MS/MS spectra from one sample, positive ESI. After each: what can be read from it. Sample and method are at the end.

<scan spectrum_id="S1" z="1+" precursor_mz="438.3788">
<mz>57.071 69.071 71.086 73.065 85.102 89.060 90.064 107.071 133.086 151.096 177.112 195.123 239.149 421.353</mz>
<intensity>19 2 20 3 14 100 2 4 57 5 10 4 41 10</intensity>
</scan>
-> Likely formula C23H48O6 ([M+NH4]+, ion C23H52NO6+). Estimated probability 0.90. Retention 2.7 min.
Peak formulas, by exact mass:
- 421.353 C23H49O6+ (loss of NH3)
- 239.149 C10H23O6+
- 151.096 C6H15O4+
- 107.071 C4H11O3+
- 85.102 C6H13+
- 71.086 C5H11+
- 57.071 C4H9+
Structure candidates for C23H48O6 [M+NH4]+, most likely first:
- 2-[2-[2-[2-(2-tridecoxyethoxy)ethoxy]ethoxy]ethoxy]ethanol, CCCCCCCCCCCCCOCCOCCOCCOCCOCCO (0.30)
- CCCCCCCCCCCC(C)OCCOCCOCCOCCOCCO (in silico) (0.07)
- none of these (0.63)

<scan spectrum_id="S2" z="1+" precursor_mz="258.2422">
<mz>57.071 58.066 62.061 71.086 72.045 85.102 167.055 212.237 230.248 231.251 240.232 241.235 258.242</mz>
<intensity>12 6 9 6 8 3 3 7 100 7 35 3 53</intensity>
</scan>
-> Likely formula C15H31NO2 ([M+H]+, ion C15H32NO2+). Estimated probability 0.93. Retention 2.6 min.
Peak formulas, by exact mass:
- 258.242 C15H32NO2+ precursor
- 240.232 C15H30NO+ (loss of H2O)
- 230.248 C14H32NO+ (loss of CO)
- 212.237 C14H30N+ (loss of CH2O2)
- 72.045 C3H6NO+
- 71.086 C5H11+
- 62.061 C2H8NO+
- 58.066 C3H8N+
- 57.071 C4H9+
Structure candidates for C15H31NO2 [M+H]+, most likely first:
- CCCCCCCCCCCCN(C=O)CCO (in silico) (0.20)
- none of these (0.80)

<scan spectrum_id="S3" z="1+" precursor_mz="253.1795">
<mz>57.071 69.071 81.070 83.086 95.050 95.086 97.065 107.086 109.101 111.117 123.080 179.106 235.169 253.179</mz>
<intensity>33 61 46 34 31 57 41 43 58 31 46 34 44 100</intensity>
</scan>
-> Ion formula C15H25O3+; adduct and structure open. Estimated probability 0.99. Retention 2.3 min.
Peak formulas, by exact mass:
- 253.179 C15H25O3+ precursor
- 235.169 C15H23O2+ (loss of H2O)
- 179.106 C11H15O2+ (loss of C4H10O)
- 123.080 C8H11O+
- 111.117 C8H15+
- 109.101 C8H13+
- 107.086 C8H11+
- 97.065 C6H9O+
- 95.086 C7H11+
- 95.050 C6H7O+
- 83.086 C6H11+
- 81.070 C6H9+
- 69.071 C5H9+
- 57.071 C4H9+

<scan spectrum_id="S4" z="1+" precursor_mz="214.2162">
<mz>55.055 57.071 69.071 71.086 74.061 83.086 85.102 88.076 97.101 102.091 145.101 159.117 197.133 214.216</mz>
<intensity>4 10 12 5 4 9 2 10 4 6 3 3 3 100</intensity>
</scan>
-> Likely formula C13H27NO ([M+H]+, ion C13H28NO+). Estimated probability 0.91. Retention 2.6 min.
Peak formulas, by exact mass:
- 214.216 C13H28NO+ precursor
- 102.091 C5H12NO+
- 97.101 C7H13+
- 88.076 C4H10NO+
- 85.102 C6H13+
- 83.086 C6H11+
- 74.061 C3H8NO+
- 71.086 C5H11+
- 69.071 C5H9+
- 57.071 C4H9+
- 55.055 C4H7+

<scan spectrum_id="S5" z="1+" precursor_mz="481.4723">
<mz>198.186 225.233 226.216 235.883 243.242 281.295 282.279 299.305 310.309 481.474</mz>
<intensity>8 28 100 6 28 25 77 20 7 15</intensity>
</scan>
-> Likely formula C30H60N2O2 ([M+H]+, ion C30H61N2O2+). Estimated probability 0.96. Retention 3.6 min.
Peak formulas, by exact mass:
- 481.474 C30H61N2O2+ precursor
- 281.295 C18H37N2+
- 226.216 C14H28NO+
- 225.233 C14H29N2+
- 198.186 C12H24NO+
Structure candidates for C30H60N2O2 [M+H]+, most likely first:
- CCCCCCCCCCCCCCCC(=O)NCCNC(=O)CCCCCCCCCCC (in silico) (0.18)
- none of these (0.82)

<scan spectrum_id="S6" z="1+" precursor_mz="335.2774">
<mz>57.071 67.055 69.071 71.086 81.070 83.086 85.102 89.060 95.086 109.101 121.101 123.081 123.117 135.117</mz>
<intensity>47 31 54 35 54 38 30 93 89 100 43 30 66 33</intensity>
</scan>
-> Likely formula C18H38O5 ([M+H]+, ion C18H39O5+). Estimated probability 0.91. Retention 2.6 min.
Peak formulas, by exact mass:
- 135.117 C10H15+
- 123.117 C9H15+
- 123.081 C8H11O+
- 121.101 C9H13+
- 109.101 C8H13+
- 95.086 C7H11+
- 85.102 C6H13+
- 83.086 C6H11+
- 81.070 C6H9+
- 71.086 C5H11+
- 69.071 C5H9+
- 67.055 C5H7+
- 57.071 C4H9+
Structure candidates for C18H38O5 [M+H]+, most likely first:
- 2-[2-[2-(2-decoxyethoxy)ethoxy]ethoxy]ethanol, CCCCCCCCCCOCCOCCOCCOCCO (0.22)
- none of these (0.78)

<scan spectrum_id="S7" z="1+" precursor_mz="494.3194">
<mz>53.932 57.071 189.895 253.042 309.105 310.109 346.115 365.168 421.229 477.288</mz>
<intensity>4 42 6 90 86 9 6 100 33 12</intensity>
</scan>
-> Unassigned. Retention 3.1 min.

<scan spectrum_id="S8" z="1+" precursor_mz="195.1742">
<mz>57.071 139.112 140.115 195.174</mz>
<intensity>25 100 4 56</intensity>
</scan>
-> Likely formula C13H22O ([M+H]+, ion C13H23O+). Estimated probability 0.92. Retention 2.5 min.
Peak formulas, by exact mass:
- 195.174 C13H23O+ precursor
- 139.112 C9H15O+ (loss of C4H8)
- 57.071 C4H9+

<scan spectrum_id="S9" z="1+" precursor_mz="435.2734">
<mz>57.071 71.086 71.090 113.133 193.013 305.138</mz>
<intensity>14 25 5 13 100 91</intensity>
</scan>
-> Likely formula C25H38O6 ([M+H]+, ion C25H39O6+). Estimated probability 0.98. Retention 3.6 min.
Peak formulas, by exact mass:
- 193.013 C9H5O5+
- 113.133 C8H17+
- 71.086 C5H11+
- 57.071 C4H9+
Structure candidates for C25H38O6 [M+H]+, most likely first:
- 2,5-bis(2-ethylhexoxycarbonyl)benzoic acid, CCCCC(CC)COC(=O)c1ccc(C(=O)OCC(CC)CCCC)c(C(=O)O)c1 (0.10)
- 2,4-Di-(2-ethylhexyl) trimellitate, CCCCC(CC)COC(=O)c1ccc(C(=O)O)c(C(=O)OCC(CC)CCCC)c1 (0.06)
- 3,4-bis(2-ethylhexoxycarbonyl)benzoic acid, CCCCC(CC)COC(=O)c1ccc(C(=O)O)cc1C(=O)OCC(CC)CCCC (0.06)
- 2,5-bis(octoxycarbonyl)benzoic acid, CCCCCCCCOC(=O)c1ccc(C(=O)OCCCCCCCC)c(C(=O)O)c1 (0.04)
- none of these (0.74)

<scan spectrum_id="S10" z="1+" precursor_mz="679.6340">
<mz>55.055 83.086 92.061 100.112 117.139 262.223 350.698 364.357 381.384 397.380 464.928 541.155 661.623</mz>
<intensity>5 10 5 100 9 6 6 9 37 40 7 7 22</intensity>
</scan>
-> Likely formula C42H82N2O4 ([M+H]+, ion C42H83N2O4+). Estimated probability 0.87. Retention 3.1 min.
Peak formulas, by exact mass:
- 397.380 C24H49N2O2+
- 381.384 C24H49N2O+
- 364.357 C24H46NO+
- 117.139 C6H17N2+
- 100.112 C6H14N+
- 83.086 C6H11+
- 55.055 C4H7+

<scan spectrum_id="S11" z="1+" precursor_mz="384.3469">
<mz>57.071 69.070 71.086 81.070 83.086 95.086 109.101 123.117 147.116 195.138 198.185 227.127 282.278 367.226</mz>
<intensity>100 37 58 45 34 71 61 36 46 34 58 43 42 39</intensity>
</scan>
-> Ion formula C23H46NO3+; adduct and structure open. Estimated probability 0.98. Retention 2.7 min.
Peak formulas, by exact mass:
- 198.185 C12H24NO+
- 195.138 C12H19O2+
- 147.116 C11H15+
- 123.117 C9H15+
- 109.101 C8H13+
- 95.086 C7H11+
- 83.086 C6H11+
- 81.070 C6H9+
- 71.086 C5H11+
- 69.070 C5H9+
- 57.071 C4H9+

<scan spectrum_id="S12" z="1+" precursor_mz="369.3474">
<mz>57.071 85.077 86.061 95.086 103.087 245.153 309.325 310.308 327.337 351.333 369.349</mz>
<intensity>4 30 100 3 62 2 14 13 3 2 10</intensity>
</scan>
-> Likely formula C22H44N2O2 ([M+H]+, ion C22H45N2O2+). Estimated probability 0.98. Retention 2.9 min.
Peak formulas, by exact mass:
- 369.349 C22H45N2O2+ precursor
- 103.087 C4H11N2O+
- 86.061 C4H8NO+
- 85.077 C4H9N2+
- 57.071 C4H9+
Structure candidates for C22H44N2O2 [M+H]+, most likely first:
- CCCCCCCCCCCCCCCCCC(=O)NCCNC(C)=O (in silico) (0.17)
- none of these (0.83)

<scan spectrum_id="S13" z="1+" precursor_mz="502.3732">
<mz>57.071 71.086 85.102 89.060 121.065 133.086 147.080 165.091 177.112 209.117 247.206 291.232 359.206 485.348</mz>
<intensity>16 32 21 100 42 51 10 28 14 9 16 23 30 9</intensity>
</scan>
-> Ion formula C27H52NO7+; adduct and structure open. Estimated probability 1.00. Retention 2.7 min.
Peak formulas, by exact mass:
- 485.348 C27H49O7+ (loss of NH3)
- 359.206 C18H31O7+
- 247.206 C17H27O+
- 209.117 C12H17O3+
- 165.091 C10H13O2+
- 147.080 C10H11O+
- 121.065 C8H9O+
- 85.102 C6H13+
- 71.086 C5H11+
- 57.071 C4H9+

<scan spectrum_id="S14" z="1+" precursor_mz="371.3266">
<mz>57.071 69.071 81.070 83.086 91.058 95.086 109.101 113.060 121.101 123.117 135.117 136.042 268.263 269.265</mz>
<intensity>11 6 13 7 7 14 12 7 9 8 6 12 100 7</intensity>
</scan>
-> Ion formula C21H43N2O3+; adduct and structure open. Estimated probability 0.92. Retention 2.4 min.
Peak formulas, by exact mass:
- 268.263 C17H34NO+
- 135.117 C10H15+
- 123.117 C9H15+
- 121.101 C9H13+
- 113.060 C6H9O2+
- 109.101 C8H13+
- 95.086 C7H11+
- 83.086 C6H11+
- 81.070 C6H9+
- 69.071 C5H9+
- 57.071 C4H9+

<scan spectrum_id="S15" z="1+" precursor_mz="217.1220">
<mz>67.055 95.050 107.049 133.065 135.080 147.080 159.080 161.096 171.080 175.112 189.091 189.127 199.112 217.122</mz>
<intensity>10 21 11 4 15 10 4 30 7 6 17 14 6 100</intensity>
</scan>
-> Ion formula C14H17O2+; adduct and structure open. Estimated probability 0.99. Retention 2.4 min.
Peak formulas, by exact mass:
- 217.122 C14H17O2+ precursor
- 199.112 C14H15O+ (loss of H2O)
- 189.127 C13H17O+ (loss of CO)
- 189.091 C12H13O2+ (loss of C2H4)
- 175.112 C12H15O+ (loss of C2H2O)
- 171.080 C12H11O+ (loss of C2H6O)
- 161.096 C11H13O+ (loss of C3H4O)
- 159.080 C11H11O+ (loss of C3H6O)
- 147.080 C10H11O+ (loss of C4H6O)
- 135.080 C9H11O+ (loss of C5H6O)
- 133.065 C9H9O+ (loss of C5H8O)
- 107.049 C7H7O+
- 95.050 C6H7O+
- 67.055 C5H7+

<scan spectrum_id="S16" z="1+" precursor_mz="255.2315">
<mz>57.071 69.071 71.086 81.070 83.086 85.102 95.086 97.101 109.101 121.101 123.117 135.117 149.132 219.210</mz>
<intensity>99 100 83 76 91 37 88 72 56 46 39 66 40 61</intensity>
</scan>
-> Ion formula C16H31O2+; adduct and structure open. Estimated probability 1.00. Retention 2.5 min.
Peak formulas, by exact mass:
- 135.117 C10H15+
- 123.117 C9H15+
- 121.101 C9H13+
- 109.101 C8H13+
- 97.101 C7H13+
- 95.086 C7H11+
- 85.102 C6H13+
- 83.086 C6H11+
- 81.070 C6H9+
- 71.086 C5H11+
- 69.071 C5H9+
- 57.071 C4H9+

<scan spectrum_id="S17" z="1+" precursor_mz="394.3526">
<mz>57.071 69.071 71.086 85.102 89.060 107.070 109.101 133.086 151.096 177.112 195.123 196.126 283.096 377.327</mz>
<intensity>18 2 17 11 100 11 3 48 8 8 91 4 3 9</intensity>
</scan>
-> Likely formula C21H44O5 ([M+NH4]+, ion C21H48NO5+). Estimated probability 0.99. Retention 2.7 min.
Peak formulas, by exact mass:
- 377.327 C21H45O5+ (loss of NH3)
- 195.123 C8H19O5+
- 151.096 C6H15O4+
- 107.070 C4H11O3+
- 85.102 C6H13+
- 71.086 C5H11+
- 57.071 C4H9+
Structure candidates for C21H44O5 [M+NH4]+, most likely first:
- 2-[2-[2-(2-tridecoxyethoxy)ethoxy]ethoxy]ethanol, CCCCCCCCCCCCCOCCOCCOCCOCCO (0.30)
- 2-[2-[2-[2-(11-methyldodecoxy)ethoxy]ethoxy]ethoxy]ethanol, CC(C)CCCCCCCCCCOCCOCCOCCOCCO (0.05)
- none of these (0.65)

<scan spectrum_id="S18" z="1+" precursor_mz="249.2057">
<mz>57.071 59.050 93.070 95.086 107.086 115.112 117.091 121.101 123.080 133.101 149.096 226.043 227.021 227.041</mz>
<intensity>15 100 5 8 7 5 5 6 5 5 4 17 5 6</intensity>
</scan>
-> Likely formula C13H28O4 ([M+H]+, ion C13H29O4+). Class: Organooxygen compounds. Estimated probability 0.94. Retention 2.3 min.
Peak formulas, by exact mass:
- 133.101 C10H13+
- 123.080 C8H11O+
- 121.101 C9H13+
- 117.091 C6H13O2+
- 115.112 C7H15O+
- 107.086 C8H11+
- 95.086 C7H11+
- 93.070 C7H9+
- 59.050 C3H7O+
- 57.071 C4H9+
Structure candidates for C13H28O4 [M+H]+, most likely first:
- 2-[2-(2-butoxypropoxy)propoxy]propan-1-ol, CCCCOC(C)COC(C)COC(C)CO (0.06)
- 3-[3-(3-butoxypropoxy)propoxy]propan-1-ol, CCCCOCCCOCCCOCCCO (0.06)
- none of these (0.88)

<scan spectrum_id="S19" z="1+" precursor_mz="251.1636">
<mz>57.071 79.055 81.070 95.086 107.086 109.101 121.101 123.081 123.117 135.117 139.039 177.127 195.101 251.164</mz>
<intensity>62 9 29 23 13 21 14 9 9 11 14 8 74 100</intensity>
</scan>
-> Likely formula C15H22O3 ([M+H]+, ion C15H23O3+). Estimated probability 0.97. Retention 2.4 min.
Peak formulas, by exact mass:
- 251.164 C15H23O3+ precursor
- 195.101 C11H15O3+ (loss of C4H8)
- 177.127 C12H17O+ (loss of C3H6O2)
- 139.039 C7H7O3+
- 135.117 C10H15+
- 123.117 C9H15+
- 123.081 C8H11O+
- 121.101 C9H13+
- 109.101 C8H13+
- 107.086 C8H11+
- 95.086 C7H11+
- 81.070 C6H9+
- 79.055 C6H7+
- 57.071 C4H9+
Structure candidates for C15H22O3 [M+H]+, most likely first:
- 3,5-Di-Tert-Butyl-4-Hydroxybenzoic Acid, CC(C)(C)c1cc(C(=O)O)cc(C(C)(C)C)c1O (0.15)
- none of these (0.85)

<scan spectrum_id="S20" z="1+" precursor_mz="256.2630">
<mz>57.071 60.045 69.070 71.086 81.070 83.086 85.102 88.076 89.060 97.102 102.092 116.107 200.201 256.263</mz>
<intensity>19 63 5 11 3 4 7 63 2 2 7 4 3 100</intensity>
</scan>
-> Ion formula C16H34NO+; adduct and structure open. Estimated probability 1.00. Retention 2.7 min.
Peak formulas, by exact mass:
- 256.263 C16H34NO+ precursor
- 200.201 C12H26NO+ (loss of C4H8)
- 116.107 C6H14NO+
- 102.092 C5H12NO+
- 88.076 C4H10NO+
- 85.102 C6H13+
- 83.086 C6H11+
- 81.070 C6H9+
- 71.086 C5H11+
- 69.070 C5H9+
- 60.045 C2H6NO+
- 57.071 C4H9+

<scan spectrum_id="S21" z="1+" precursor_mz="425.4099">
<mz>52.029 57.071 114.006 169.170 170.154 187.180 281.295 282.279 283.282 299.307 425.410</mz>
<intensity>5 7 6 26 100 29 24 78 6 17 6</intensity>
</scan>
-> Likely formula C26H52N2O2 ([M+H]+, ion C26H53N2O2+). Estimated probability 0.99. Retention 3.0 min.
Peak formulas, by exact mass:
- 425.410 C26H53N2O2+ precursor
- 299.307 C18H39N2O+
- 281.295 C18H37N2+
- 187.180 C10H23N2O+
- 170.154 C10H20NO+
- 169.170 C10H21N2+
- 57.071 C4H9+
Structure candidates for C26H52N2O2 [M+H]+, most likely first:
- CCCCCCCCCCCCCCCC(=O)NCCNC(=O)CCCCCCC (in silico) (0.20)
- none of these (0.80)

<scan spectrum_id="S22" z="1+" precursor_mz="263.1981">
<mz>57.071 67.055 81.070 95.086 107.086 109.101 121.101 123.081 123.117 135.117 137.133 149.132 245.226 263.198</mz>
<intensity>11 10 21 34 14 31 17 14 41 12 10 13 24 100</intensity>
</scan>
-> Ion formula C15H28NaO2+; adduct and structure open. Another ion of the same compound would help confirm this. Estimated probability 0.97. Retention 2.6 min.
Peak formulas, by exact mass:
- 263.198 C15H28NaO2+ precursor
- 149.132 C11H17+
- 137.133 C10H17+
- 135.117 C10H15+
- 123.117 C9H15+
- 123.081 C8H11O+
- 121.101 C9H13+
- 109.101 C8H13+
- 107.086 C8H11+
- 95.086 C7H11+
- 81.070 C6H9+
- 67.055 C5H7+
- 57.071 C4H9+

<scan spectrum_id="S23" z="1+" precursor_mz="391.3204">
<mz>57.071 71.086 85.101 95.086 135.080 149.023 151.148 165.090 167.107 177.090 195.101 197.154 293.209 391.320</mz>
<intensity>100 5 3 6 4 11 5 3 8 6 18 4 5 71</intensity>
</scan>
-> Ion formula C25H43O3+; adduct and structure open. Estimated probability 1.00. Retention 2.9 min.
Peak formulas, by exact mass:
- 391.320 C25H43O3+ precursor
- 195.101 C11H15O3+
- 167.107 C10H15O2+
- 151.148 C11H19+
- 95.086 C7H11+
- 71.086 C5H11+
- 57.071 C4H9+
Structure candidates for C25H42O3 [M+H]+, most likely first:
- (3,5-ditert-butyl-4-hydroxyphenyl) undecanoate, CCCCCCCCCCC(=O)Oc1cc(C(C)(C)C)c(O)c(C(C)(C)C)c1 (0.04)
- (3,5-ditert-butyl-4-hydroxyphenyl) 9-methyldecanoate, CC(C)CCCCCCCC(=O)Oc1cc(C(C)(C)C)c(O)c(C(C)(C)C)c1 (0.04)
- (3,5-ditert-butyl-4-hydroxyphenyl) 2-methyldecanoate, CCCCCCCCC(C)C(=O)Oc1cc(C(C)(C)C)c(O)c(C(C)(C)C)c1 (0.04)
- none of these (0.88)

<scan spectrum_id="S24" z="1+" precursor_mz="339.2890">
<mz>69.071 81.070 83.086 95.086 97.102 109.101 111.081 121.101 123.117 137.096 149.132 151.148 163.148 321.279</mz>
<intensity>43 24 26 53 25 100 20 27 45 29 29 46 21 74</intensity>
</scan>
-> Ion formula C21H39O3+; adduct and structure open. Estimated probability 0.99. Retention 2.7 min.
Peak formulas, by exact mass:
- 163.148 C12H19+
- 151.148 C11H19+
- 149.132 C11H17+
- 137.096 C9H13O+
- 123.117 C9H15+
- 121.101 C9H13+
- 111.081 C7H11O+
- 109.101 C8H13+
- 97.102 C7H13+
- 95.086 C7H11+
- 83.086 C6H11+
- 81.070 C6H9+
- 69.071 C5H9+

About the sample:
Source given for the study: Rattus norvegicus
Acquired on: Q Exactive
Preparation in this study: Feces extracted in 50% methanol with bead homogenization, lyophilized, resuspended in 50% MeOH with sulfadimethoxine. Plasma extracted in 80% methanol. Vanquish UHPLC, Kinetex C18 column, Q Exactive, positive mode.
Method: wash method
Title: ONR Primary - Stool and Plasma
Accession: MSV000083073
